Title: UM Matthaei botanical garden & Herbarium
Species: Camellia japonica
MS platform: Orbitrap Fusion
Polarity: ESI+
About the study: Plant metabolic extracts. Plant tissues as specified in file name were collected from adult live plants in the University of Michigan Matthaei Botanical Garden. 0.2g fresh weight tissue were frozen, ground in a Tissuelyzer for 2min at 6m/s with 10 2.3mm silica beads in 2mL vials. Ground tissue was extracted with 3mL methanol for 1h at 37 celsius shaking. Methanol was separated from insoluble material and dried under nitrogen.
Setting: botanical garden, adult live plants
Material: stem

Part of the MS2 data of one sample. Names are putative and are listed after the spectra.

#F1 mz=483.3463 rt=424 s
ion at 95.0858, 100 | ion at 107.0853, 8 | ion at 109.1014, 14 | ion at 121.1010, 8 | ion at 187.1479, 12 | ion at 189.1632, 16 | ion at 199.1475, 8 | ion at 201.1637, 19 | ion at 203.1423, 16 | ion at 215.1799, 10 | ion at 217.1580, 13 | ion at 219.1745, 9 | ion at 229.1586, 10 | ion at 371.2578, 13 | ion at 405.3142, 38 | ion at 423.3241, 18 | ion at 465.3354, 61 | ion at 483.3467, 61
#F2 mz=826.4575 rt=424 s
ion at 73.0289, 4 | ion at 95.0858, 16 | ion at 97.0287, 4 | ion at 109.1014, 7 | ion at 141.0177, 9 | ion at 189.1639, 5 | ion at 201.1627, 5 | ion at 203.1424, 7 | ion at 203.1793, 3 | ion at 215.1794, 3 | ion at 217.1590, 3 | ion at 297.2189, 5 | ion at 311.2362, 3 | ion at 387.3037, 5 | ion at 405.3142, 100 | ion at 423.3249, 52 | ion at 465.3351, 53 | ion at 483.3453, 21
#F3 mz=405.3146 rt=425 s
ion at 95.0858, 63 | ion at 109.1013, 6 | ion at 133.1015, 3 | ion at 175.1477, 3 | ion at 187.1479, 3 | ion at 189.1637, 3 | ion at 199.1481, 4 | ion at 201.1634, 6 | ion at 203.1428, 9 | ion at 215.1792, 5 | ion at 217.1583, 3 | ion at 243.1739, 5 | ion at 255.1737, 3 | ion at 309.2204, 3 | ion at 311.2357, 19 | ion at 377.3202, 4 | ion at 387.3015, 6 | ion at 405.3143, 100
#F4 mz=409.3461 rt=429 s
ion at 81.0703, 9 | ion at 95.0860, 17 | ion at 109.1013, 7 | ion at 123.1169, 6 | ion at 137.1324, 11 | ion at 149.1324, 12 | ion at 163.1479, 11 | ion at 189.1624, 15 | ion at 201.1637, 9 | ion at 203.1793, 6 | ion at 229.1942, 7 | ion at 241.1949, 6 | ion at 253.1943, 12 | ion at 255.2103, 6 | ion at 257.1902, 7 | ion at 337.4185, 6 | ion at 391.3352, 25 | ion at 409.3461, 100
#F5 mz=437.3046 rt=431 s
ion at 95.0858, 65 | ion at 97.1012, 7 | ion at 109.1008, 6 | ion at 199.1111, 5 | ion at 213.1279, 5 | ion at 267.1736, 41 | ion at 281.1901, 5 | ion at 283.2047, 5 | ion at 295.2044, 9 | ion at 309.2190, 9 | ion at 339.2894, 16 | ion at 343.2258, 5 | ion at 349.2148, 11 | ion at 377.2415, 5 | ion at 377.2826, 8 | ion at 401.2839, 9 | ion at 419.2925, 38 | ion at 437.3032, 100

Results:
F1 (483.3463): Ion formula C31H47O4+; adduct and structure open. (p = 1.00) Possibly an in-source product of F2.
Peak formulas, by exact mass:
- m/z 95.0858 C7H11+
- m/z 107.0853 C8H11+
- m/z 109.1014 C8H13+
- m/z 121.1010 C9H13+
- m/z 187.1479 C14H19+
- m/z 189.1632 C14H21+
- m/z 199.1475 C15H19+
- m/z 201.1637 C15H21+
- m/z 203.1423 C14H19O+
- m/z 215.1799 C16H23+
- m/z 217.1580 C15H21O+
- m/z 219.1745 C15H23O+
- m/z 229.1586 C16H21O+
- m/z 371.2578 C24H35O3+ (loss of C7H12O)
- m/z 405.3142 C29H41O+ (loss of C2H6O3)
- m/z 423.3241 C29H43O2+ (loss of C2H4O2)
- m/z 465.3354 C31H45O3+ (loss of H2O)
- m/z 483.3467 C31H47O4+ (precursor)
F2 (826.4575): Ion C42H68NO15+, likely [M+NH4]+ of C42H64O15; structure open.
Peak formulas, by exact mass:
- m/z 73.0289 C3H5O2+
- m/z 95.0858 C7H11+
- m/z 109.1014 C8H13+
- m/z 141.0177 C6H5O4+
- m/z 189.1639 C14H21+
- m/z 203.1424 C14H19O+
- m/z 387.3037 C29H39+
- m/z 405.3142 C29H41O+
- m/z 423.3249 C29H43O2+
- m/z 465.3351 C31H45O3+
- m/z 483.3453 C31H47O4+
F3 (405.3146): Ion formula C29H41O+; adduct and structure open. (p = 0.99) May be an in-source fragment of F1.
Peak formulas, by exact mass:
- m/z 95.0858 C7H11+
- m/z 109.1013 C8H13+
- m/z 133.1015 C10H13+
- m/z 175.1477 C13H19+
- m/z 187.1479 C14H19+
- m/z 189.1637 C14H21+
- m/z 199.1481 C15H19+
- m/z 201.1634 C15H21+
- m/z 203.1428 C14H19O+
- m/z 215.1792 C16H23+ (loss of C13H18O)
- m/z 217.1583 C15H21O+ (loss of C14H20)
- m/z 243.1739 C17H23O+ (loss of C12H18)
- m/z 255.1737 C18H23O+ (loss of C11H18)
- m/z 311.2357 C22H31O+ (loss of C7H10)
- m/z 377.3202 C28H41+ (loss of CO)
- m/z 405.3143 C29H41O+ (precursor)
F4 (409.3461): Ion formula C29H45O+; adduct and structure open.
Peak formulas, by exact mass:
- m/z 81.0703 C6H9+
- m/z 95.0860 C7H11+
- m/z 109.1013 C8H13+
- m/z 123.1169 C9H15+
- m/z 137.1324 C10H17+
- m/z 149.1324 C11H17+
- m/z 163.1479 C12H19+
- m/z 201.1637 C15H21+
- m/z 203.1793 C15H23+
- m/z 229.1942 C17H25+ (loss of C12H20O)
- m/z 241.1949 C18H25+ (loss of C11H20O)
- m/z 253.1943 C19H25+ (loss of C10H20O)
- m/z 255.2103 C19H27+ (loss of C10H18O)
- m/z 257.1902 C18H25O+ (loss of C11H20)
- m/z 391.3352 C29H43+ (loss of H2O)
- m/z 409.3461 C29H45O+ (precursor)
F5 (437.3046): Ion formula C29H41O3+; adduct and structure open. (p = 0.97).
Peak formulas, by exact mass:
- m/z 95.0858 C7H11+
- m/z 97.1012 C7H13+
- m/z 109.1008 C8H13+
- m/z 199.1111 C14H15O+
- m/z 213.1279 C15H17O+
- m/z 267.1736 C19H23O+ (loss of C10H18O2)
- m/z 281.1901 C20H25O+ (loss of C9H16O2)
- m/z 283.2047 C20H27O+ (loss of C9H14O2)
- m/z 343.2258 C22H31O3+ (loss of C7H10)
- m/z 349.2148 C24H29O2+ (loss of C5H12O)
- m/z 377.2826 C27H37O+ (loss of C2H4O2)
- m/z 401.2839 C29H37O+ (loss of 2 H2O)
- m/z 437.3032 C29H41O3+ (precursor)
